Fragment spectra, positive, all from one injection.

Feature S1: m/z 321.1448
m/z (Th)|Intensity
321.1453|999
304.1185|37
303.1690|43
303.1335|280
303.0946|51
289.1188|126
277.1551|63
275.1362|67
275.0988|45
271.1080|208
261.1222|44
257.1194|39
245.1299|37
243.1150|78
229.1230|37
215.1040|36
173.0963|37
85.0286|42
Composition C16H21N2O5+; not identified further. Confidence 0.97. RT = 3.4 min.
Annotated peaks: 321.1453 C16H21N2O5+ precursor; 304.1185 C16H18NO5+; 303.1335 C16H19N2O4+; 289.1188 C15H17N2O4+; 277.1551 C15H21N2O3+; 271.1080 C15H15N2O3+; 229.1230 C15H17O2+; 173.0963 C12H13O+; 85.0286 C4H5O2+

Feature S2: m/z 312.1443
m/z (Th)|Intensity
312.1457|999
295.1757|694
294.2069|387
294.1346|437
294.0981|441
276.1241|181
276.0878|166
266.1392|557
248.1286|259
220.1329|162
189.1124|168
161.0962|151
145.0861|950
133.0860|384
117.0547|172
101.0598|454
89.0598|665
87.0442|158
C15H22NO6+; most likely C15H21NO6 as [M+H]+. No structure assigned. Confidence 0.97. RT = 3.4 min.
Annotated peaks: 312.1457 C15H22NO6+ precursor; 294.1346 C15H20NO5+; 276.1241 C15H18NO4+; 266.1392 C14H20NO4+; 248.1286 C14H18NO3+; 220.1329 C13H18NO2+; 189.1124 C9H17O4+; 161.0962 C11H13O+; 145.0861 C7H13O3+; 133.0860 C6H13O3+; 117.0547 C5H9O3+; 101.0598 C5H9O2+; 89.0598 C4H9O2+; 87.0442 C4H7O2+
Structure candidates for C15H21NO6 [M+H]+, most likely first: Domoic acid, CC(=CC=CC(C)C(=O)O)C1CNC(C(=O)O)C1CC(=O)O: 13%; other: 87%

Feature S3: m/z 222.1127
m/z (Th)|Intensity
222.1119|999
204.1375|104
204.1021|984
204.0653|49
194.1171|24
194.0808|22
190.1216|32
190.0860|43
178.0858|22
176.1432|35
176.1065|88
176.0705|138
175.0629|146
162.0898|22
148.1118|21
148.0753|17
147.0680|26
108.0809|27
C12H16NO3+; most likely C12H15NO3 as [M+H]+. No structure assigned. Confidence 0.93. RT = 3.5 min.
Annotated peaks: 222.1119 C12H16NO3+ precursor; 204.1021 C12H14NO2+; 190.0860 C11H12NO2+; 176.1065 C11H14NO+; 176.0705 C10H10NO2+; 175.0629 C10H9NO2+•

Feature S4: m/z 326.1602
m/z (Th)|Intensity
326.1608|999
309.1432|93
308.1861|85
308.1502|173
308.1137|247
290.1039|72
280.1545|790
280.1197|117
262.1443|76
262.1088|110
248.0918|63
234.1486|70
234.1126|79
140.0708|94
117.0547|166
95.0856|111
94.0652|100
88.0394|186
C16H24NO6+; most likely C16H23NO6 as [M+H]+. No structure assigned. Confidence 0.93. RT = 3.5 min.
Annotated peaks: 326.1608 C16H24NO6+ precursor; 308.1502 C16H22NO5+; 280.1545 C15H22NO4+; 262.1443 C15H20NO3+; 248.0918 C13H14NO4+; 234.1486 C14H20NO2+; 234.1126 C13H16NO3+; 140.0708 C7H10NO2+; 117.0547 C5H9O3+; 95.0856 C7H11+; 94.0652 C6H8N+; 88.0394 C3H6NO2+

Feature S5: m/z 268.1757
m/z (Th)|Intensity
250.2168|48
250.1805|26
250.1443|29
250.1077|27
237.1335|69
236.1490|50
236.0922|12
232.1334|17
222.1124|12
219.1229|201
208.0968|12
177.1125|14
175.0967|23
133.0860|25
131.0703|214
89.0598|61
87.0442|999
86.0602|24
C11H26NO6+; most likely C11H22O6 as [M+NH4]+. No structure assigned. Confidence 0.98. RT = 3.5 min.
Annotated peaks: 237.1335 C10H21O6+; 236.1490 C10H22NO5+; 219.1229 C10H19O5+; 131.0703 C6H11O3+; 89.0598 C4H9O2+; 87.0442 C4H7O2+
Structure candidates for C11H22O6 [M+NH4]+, most likely first: methyl 3-[2-[2-(2-methoxyethoxy)ethoxy]ethoxy]propanoate, COCCOCCOCCOCCC(=O)OC: 12%; other: 88%

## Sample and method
Source given for the study: environmental samples
Instrument: Q Exactive
Run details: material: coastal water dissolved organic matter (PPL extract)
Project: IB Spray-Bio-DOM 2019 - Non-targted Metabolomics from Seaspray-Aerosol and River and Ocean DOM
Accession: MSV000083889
